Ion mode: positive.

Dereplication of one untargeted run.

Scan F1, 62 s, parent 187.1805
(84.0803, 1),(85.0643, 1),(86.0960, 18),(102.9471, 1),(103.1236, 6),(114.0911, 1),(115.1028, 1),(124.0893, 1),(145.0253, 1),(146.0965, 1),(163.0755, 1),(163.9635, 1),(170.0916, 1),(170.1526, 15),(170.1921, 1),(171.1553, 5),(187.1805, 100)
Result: Ion C10H23N2O+, likely [M+H]+ of C10H22N2O; structure open. Confidence 0.97.
Ranked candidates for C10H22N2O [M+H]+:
0.06 C5:0 Cadaverine, CCCCC(=O)NCCCCCN (in silico)
0.05 N-(5-aminopentyl)-3-methylbutanamide, CC(C)CC(=O)NCCCCCN (in silico)
0.89 other
Peaks:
187.1805 precursor
170.1526 C10H20NO+
114.0911 C6H12NO+
103.1236 C5H15N2+
86.0960 C5H12N+
85.0643 C5H9O+

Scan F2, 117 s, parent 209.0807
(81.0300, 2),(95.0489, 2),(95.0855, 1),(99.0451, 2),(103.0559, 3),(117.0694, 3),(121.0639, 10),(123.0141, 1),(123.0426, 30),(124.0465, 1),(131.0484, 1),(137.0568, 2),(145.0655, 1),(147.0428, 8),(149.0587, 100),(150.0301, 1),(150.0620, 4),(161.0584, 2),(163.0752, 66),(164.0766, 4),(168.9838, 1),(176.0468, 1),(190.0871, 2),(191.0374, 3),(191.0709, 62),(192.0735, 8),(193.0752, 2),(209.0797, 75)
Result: Composition C11H13O4+; not identified further. Confidence 1.00.
Peaks:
209.0797 precursor
191.0709 C11H11O3+
163.0752 C10H11O2+
149.0587 C9H9O2+
147.0428 C9H7O2+
121.0639 C8H9O+

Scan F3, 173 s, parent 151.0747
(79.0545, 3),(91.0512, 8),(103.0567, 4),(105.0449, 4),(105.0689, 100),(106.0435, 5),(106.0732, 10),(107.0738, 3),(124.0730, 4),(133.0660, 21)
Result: Composition C9H11O2+; not identified further. Another ion of the same compound would help confirm this. Confidence 0.92.
Peaks:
105.0689 C8H9+

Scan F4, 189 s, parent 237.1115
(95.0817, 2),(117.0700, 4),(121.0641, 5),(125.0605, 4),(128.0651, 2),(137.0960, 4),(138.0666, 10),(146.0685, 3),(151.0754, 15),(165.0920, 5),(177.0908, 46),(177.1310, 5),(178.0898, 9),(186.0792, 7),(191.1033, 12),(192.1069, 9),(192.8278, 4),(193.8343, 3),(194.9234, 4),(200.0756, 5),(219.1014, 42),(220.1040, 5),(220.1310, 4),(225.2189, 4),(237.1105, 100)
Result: Composition C13H17O4+; not identified further. Confidence 0.94.
Peaks:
237.1105 precursor
219.1014 C13H15O3+
177.0908 C11H13O2+
151.0754 C9H11O2+
138.0666 C8H10O2+•
137.0960 C9H13O+
125.0605 C7H9O2+
121.0641 C8H9O+
117.0700 C9H9+
